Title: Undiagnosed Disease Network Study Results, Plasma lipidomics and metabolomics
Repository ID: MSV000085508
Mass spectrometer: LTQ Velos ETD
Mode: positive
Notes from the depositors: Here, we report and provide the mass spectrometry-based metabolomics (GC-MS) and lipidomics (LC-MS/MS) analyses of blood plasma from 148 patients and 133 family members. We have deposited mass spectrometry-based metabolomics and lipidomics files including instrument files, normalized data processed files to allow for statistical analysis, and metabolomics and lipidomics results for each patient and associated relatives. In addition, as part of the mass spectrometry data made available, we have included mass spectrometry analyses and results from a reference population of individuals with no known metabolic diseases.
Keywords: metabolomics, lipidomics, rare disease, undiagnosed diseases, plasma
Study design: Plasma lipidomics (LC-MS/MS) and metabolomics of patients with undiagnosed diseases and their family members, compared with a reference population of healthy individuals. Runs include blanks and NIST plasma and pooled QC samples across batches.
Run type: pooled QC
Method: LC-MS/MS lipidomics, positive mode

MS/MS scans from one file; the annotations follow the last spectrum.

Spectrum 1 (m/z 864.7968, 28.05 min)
- m/z=551.4717; RelativeIntensity=42
- m/z=563.5551; RelativeIntensity=117
- m/z=565.5041; RelativeIntensity=999
- m/z=577.5079; RelativeIntensity=646; ion=C36H67NO4+•
- m/z=591.5082; RelativeIntensity=886
- m/z=605.5165; RelativeIntensity=64
- m/z=847.7103; RelativeIntensity=95
Spectrum 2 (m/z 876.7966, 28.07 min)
- m/z=95.0850; RelativeIntensity=130; ion=C7H11+
- m/z=97.1007; RelativeIntensity=55; ion=C7H13+
- m/z=109.1009; RelativeIntensity=94; ion=C8H13+
- m/z=121.1008; RelativeIntensity=67; ion=C9H13+
- m/z=123.1166; RelativeIntensity=47; ion=C9H15+
- m/z=135.1166; RelativeIntensity=62; ion=C10H15+
- m/z=239.2364; RelativeIntensity=65; ion=C16H31O+
- m/z=247.2415; RelativeIntensity=54; ion=C18H31+
- m/z=265.2521; RelativeIntensity=150; ion=C18H33O+
- m/z=313.2728; RelativeIntensity=52; ion=C19H37O3+
- m/z=575.5029; RelativeIntensity=168; ion=C37H67O4+
- m/z=577.5181; RelativeIntensity=999; ion=C37H69O4+
- m/z=579.5334; RelativeIntensity=172; ion=C37H71O4+
- m/z=603.5338; RelativeIntensity=632; ion=C39H71O4+
Spectrum 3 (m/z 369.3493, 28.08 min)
- m/z=95.0851; RelativeIntensity=72; ion=C7H11+
- m/z=109.1009; RelativeIntensity=95; ion=C8H13+
- m/z=123.1166; RelativeIntensity=58; ion=C9H15+
- m/z=135.1167; RelativeIntensity=144; ion=C10H15+
- m/z=147.1167; RelativeIntensity=195; ion=C11H15+
- m/z=149.1322; RelativeIntensity=85; ion=C11H17+
- m/z=161.1322; RelativeIntensity=204; ion=C12H17+
- m/z=163.1478; RelativeIntensity=48; ion=C12H19+
- m/z=175.1478; RelativeIntensity=98; ion=C13H19+
- m/z=189.1636; RelativeIntensity=64; ion=C14H21+
- m/z=203.1792; RelativeIntensity=56; ion=C15H23+
- m/z=215.1791; RelativeIntensity=75; ion=C16H23+
- m/z=233.2261; RelativeIntensity=52; ion=C17H29+
- m/z=243.2103; RelativeIntensity=80; ion=C18H27+
- m/z=257.2260; RelativeIntensity=63; ion=C19H29+
- m/z=259.2416; RelativeIntensity=75; ion=C19H31+
- m/z=287.2728; RelativeIntensity=56; ion=C21H35+
- m/z=369.3508; RelativeIntensity=999; ion=C27H45+ precursor

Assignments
1 (864.7968): Ion formula C54H106NO6+; adduct and structure open. Likely class: Glycerolipids.
2 (876.7966): Level 3: TG 52:2 | C55H102O6 | [M+NH4]+.
3 (369.3493): Ion formula C27H45+; adduct and structure open. Likely class: Steroids and steroid derivatives.
